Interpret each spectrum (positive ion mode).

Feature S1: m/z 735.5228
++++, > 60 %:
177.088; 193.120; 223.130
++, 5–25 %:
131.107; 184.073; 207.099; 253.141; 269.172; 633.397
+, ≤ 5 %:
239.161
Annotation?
Unknown. Observed at 492 s.

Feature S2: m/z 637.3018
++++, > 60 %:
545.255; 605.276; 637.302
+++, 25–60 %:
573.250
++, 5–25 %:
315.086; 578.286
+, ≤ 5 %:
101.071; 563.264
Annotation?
C37H41N4O6+; most likely C37H40N4O6 as [M+H]+. No structure assigned. Class: Tetrapyrroles and derivatives. Observed at 505 s.
Assigned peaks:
  637.302: C37H41N4O6+ precursor
  605.276: C36H37N4O5+ (loss of CH4O)
  573.250: C35H33N4O4+ (loss of C2H8O2)
  563.264: C34H35N4O4+ (loss of C3H6O2)
  545.255: C34H33N4O3+ (loss of C3H8O3)
  101.071: C4H9N2O+
Possible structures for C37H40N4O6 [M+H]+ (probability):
  C=Cc1c(C)c2cc3nc(c(CC(=O)OC)c4nc(cc5[nH]c(cc1[nH]2)c(C)c5CC)C(C)=C4C(=O)OC)C(=CCC(=O)OC)C3C, p=19%
  C=Cc1c(C)c2cc3nc(c(CCC(=O)OC)c4nc(cc5[nH]c(cc1[nH]2)c(C)c5CC)C(C)=C4C(=O)OC)C(CCC(=O)O)=C3C, p=3%
  none of these, p=78%

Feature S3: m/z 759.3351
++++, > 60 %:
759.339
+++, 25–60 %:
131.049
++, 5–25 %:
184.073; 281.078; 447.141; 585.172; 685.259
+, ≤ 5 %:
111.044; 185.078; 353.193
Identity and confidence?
Unknown. Observed at 488 s.

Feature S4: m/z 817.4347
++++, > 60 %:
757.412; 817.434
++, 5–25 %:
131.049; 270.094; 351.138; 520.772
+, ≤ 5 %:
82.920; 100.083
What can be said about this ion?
Ion formula C42H66NaO14+; adduct and structure open. Observed at 440 s.
Assigned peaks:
  817.434: C42H66NaO14+ precursor
  757.412: C40H62NaO12+ (loss of C2H4O2)
  351.138: C25H19O2+
Possible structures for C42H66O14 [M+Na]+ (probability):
  CC(=O)OC1CC23CC24CCC(OC2OCC(O)C(OC5OCC(O)C(O)C5O)C2O)C(C)(C)C4CCC3C2(C)CC3OC(C(O)C(C)(C)O)=CC(C)C3C12C, p=13%
  CC(=O)OC(C)(C)C1OC23OC1CC(C)C2C1(C)CCC24CC25CCC(OC2OCC(O)C(OC6OCC(O)C(O)C6O)C2O)C(C)(C)C5CCC4C1(C)C3O, p=3%
  none of these, p=84%

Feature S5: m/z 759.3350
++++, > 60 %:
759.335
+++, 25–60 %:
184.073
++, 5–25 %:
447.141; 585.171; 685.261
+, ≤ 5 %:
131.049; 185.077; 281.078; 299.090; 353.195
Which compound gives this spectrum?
No confident match or formula. Observed at 493 s.

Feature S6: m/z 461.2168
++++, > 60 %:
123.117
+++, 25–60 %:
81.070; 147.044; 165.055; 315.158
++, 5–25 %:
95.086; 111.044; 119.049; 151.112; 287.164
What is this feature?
Ion formula C25H33O8+; adduct and structure open. Observed at 444 s.
Assigned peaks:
  315.158: C19H23O4+
  287.164: C18H23O3+
  165.055: C9H9O3+
  151.112: C10H15O+
  147.044: C9H7O2+
  123.117: C9H15+
  119.049: C8H7O+
  111.044: C6H7O2+
  95.086: C7H11+
  81.070: C6H9+

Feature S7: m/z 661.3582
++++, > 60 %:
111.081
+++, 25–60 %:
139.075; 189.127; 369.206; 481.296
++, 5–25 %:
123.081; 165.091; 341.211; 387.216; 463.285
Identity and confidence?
Ion formula C36H53O11+; adduct and structure open. Class: Steroids and steroid derivatives. Observed at 440 s.
Assigned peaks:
  481.296: C30H41O5+
  463.285: C30H39O4+
  387.216: C23H31O5+
  369.206: C23H29O4+
  341.211: C22H29O3+
  189.127: C13H17O+
  165.091: C10H13O2+
  139.075: C8H11O2+
  123.081: C8H11O+
  111.081: C7H11O+

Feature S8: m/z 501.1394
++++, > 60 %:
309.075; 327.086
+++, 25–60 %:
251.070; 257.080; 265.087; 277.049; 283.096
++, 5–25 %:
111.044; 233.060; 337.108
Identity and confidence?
Ion formula C25H25O11+; adduct and structure open. Observed at 438 s.
Assigned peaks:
  337.108: C20H17O5+
  327.086: C18H15O6+
  309.075: C18H13O5+
  283.096: C17H15O4+
  277.049: C17H9O4+
  265.087: C17H13O3+
  257.080: C15H13O4+
  251.070: C16H11O3+
  233.060: C16H9O2+
  111.044: C6H7O2+

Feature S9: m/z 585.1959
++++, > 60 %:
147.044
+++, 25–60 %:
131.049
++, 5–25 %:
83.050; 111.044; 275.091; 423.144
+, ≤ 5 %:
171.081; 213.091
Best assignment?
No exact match. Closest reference: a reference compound, CC1OC(OCC2OC(OC(=O)C=Cc3ccccc3)C(O)C(O)C2O)C(OC(=O)C=Cc2ccccc2)C(O)C1O ([M+H-H2O]+ 569.2017), shifted by +15.9949 (+O). Ion formula C30H33O12+. The formula is firmer than the structure. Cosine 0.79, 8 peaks. Observed at 455 s.
Assigned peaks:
  275.091: C15H15O5+
  147.044: C9H7O2+
  111.044: C6H7O2+
  83.050: C5H7O+

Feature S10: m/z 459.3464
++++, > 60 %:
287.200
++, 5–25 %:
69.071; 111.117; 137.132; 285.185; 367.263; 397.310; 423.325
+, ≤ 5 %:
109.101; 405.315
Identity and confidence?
Ion formula C29H47O4+; adduct and structure open. Class: Steroids and steroid derivatives. Observed at 475 s.
Assigned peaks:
  423.325: C29H43O2+ (loss of 2 H2O)
  405.315: C29H41O+ (loss of 3 H2O)
  397.310: C27H41O2+ (loss of C2H6O2)
  287.200: C19H27O2+
  285.185: C19H25O2+
  137.132: C10H17+
  111.117: C8H15+
  109.101: C8H13+
  69.071: C5H9+

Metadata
Species: Veronicastrum virginicum
MS platform: Orbitrap Fusion
Setting: botanical garden, adult live plants
Material: flower
Data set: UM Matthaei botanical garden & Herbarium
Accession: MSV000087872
